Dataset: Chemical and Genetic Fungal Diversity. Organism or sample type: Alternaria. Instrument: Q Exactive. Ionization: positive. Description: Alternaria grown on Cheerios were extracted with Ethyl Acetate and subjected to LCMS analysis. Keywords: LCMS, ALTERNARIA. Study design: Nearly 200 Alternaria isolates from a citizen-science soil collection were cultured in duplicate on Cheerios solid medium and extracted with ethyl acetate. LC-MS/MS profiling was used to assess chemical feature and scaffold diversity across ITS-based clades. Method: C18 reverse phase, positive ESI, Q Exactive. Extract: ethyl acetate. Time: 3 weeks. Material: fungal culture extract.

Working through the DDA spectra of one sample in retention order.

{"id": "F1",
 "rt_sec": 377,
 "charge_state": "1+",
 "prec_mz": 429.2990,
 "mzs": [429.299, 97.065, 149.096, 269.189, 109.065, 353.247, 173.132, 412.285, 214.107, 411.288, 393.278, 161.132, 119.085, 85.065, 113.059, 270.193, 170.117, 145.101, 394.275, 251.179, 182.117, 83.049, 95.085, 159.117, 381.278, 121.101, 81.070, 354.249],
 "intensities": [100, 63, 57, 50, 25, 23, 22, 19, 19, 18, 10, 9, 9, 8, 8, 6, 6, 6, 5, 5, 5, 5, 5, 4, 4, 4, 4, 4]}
Ion formula C27H41O4+; adduct and structure open.

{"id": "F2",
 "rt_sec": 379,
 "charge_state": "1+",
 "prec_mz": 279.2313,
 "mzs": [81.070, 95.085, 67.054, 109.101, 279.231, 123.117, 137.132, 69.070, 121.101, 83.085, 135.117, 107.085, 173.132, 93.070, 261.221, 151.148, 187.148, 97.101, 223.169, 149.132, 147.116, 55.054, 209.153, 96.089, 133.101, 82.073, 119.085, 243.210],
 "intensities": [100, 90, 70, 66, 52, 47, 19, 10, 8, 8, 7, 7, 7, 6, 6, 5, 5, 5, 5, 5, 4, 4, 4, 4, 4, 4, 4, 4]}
Ion formula C18H31O2+; adduct and structure open.

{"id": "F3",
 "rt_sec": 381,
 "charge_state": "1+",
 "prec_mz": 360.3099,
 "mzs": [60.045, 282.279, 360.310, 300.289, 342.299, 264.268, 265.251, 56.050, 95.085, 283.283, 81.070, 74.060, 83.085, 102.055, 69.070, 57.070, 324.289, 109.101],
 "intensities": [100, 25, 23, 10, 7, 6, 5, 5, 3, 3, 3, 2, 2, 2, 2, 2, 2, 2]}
Level 3: C20H41NO4 | [M+H]+ | Cer 20:0;O3 or isomer.

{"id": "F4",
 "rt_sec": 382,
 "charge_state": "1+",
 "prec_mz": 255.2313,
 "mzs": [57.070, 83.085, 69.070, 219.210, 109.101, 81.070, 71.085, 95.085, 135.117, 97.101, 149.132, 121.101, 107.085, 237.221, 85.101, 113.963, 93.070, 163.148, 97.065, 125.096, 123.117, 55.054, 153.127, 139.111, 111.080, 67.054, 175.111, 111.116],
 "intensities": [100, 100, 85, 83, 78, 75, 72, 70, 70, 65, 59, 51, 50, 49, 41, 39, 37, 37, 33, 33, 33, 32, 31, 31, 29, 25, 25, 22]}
Ion formula C16H31O2+; adduct and structure open.

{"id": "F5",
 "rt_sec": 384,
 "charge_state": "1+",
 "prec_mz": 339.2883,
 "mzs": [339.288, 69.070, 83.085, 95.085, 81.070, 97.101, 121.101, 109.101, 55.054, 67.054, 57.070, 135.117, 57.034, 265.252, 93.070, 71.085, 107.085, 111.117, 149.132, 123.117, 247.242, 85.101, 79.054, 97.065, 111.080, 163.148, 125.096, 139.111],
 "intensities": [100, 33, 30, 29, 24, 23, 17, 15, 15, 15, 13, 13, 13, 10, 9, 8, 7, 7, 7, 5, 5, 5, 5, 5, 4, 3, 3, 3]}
Main product ions: 109.101 C8H13+, 97.101 C7H13+, 95.085 C7H11+, 83.085 C6H11+, 81.070 C6H9+, 69.070 C5H9+. Ion formula C21H39O3+; adduct and structure open.

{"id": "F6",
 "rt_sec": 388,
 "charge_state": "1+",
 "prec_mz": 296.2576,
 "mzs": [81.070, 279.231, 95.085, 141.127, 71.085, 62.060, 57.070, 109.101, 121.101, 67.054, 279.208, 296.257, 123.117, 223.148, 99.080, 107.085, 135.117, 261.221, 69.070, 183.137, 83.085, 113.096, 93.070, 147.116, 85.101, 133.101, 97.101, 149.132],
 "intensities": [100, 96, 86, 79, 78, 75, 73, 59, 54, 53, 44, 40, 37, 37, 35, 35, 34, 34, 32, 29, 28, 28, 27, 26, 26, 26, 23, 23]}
Assigned ions: 279.231 C18H31O2+, 81.070 C6H9+. Lipid: NAE 16:2 (C18H33NO2, [M+H]+).

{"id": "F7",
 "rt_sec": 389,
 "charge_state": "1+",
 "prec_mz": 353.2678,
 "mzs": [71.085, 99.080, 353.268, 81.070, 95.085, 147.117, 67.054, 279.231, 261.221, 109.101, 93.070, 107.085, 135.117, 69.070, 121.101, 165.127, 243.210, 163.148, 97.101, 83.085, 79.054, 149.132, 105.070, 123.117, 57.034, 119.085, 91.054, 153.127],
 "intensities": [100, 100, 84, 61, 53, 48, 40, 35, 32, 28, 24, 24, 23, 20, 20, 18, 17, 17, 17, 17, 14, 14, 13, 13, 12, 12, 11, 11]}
Peaks explained: 147.117 C11H15+, 99.080 C6H11O+, 95.085 C7H11+, 81.070 C6H9+, 71.085 C5H11+, 67.054 C5H7+. Ion formula C21H37O4+; adduct and structure open.

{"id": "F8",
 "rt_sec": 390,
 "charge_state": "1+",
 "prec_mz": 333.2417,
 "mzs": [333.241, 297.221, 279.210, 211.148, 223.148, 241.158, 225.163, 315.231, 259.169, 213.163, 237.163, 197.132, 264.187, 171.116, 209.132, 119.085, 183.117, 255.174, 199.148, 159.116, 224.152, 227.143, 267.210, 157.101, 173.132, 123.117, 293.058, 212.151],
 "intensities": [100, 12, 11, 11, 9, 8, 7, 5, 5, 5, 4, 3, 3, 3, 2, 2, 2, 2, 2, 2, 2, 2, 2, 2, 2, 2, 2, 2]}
Fragments: 315.231 C21H31O2+, 297.221 C21H29O+, 279.210 C21H27+, 259.169 C17H23O2+, 237.163 C18H21+, 213.163 C16H21+. Ion C21H33O3+, likely [M+H]+ of C21H32O3; structure open.

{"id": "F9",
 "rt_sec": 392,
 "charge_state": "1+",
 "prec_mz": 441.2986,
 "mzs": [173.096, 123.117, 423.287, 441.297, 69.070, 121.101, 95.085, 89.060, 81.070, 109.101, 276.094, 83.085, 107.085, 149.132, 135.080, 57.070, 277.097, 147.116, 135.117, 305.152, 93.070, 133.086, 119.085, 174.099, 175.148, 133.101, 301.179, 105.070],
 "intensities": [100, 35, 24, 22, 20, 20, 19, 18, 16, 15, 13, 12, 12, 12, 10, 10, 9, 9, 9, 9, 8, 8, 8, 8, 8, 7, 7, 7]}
Peaks explained: 173.096 C12H13O+, 123.117 C9H15+, 69.070 C5H9+. Ion formula C28H41O4+; adduct and structure open.

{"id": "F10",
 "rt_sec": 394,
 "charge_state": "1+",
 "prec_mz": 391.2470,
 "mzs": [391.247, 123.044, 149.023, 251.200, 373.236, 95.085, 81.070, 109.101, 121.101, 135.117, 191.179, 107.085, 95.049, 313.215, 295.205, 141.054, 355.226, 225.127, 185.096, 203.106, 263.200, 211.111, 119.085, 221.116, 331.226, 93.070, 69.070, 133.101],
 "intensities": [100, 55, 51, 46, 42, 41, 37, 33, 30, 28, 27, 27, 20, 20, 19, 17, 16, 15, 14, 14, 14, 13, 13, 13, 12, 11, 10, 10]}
Ion formula C23H35O5+; adduct and structure open.

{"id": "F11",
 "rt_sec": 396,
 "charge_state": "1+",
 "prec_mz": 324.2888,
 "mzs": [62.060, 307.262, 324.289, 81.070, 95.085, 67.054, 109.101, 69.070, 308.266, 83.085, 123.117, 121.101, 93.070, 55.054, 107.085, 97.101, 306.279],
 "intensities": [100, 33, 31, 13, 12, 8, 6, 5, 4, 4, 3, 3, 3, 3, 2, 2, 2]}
Fragments: 307.262 C20H35O2+, 81.070 C6H9+, 62.060 C2H8NO+. Lipid NAE 18:2 (C20H37NO2, [M+H]+); chains and positions are not fixed.

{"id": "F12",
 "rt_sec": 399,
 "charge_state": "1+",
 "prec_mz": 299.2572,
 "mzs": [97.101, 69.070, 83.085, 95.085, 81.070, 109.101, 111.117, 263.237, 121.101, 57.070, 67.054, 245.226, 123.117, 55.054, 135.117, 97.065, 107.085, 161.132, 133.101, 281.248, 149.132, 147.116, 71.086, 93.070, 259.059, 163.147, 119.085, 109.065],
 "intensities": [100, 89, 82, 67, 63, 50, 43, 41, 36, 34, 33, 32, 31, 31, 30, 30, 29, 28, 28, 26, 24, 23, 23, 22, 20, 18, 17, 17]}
Ion formula C18H35O3+; adduct and structure open.
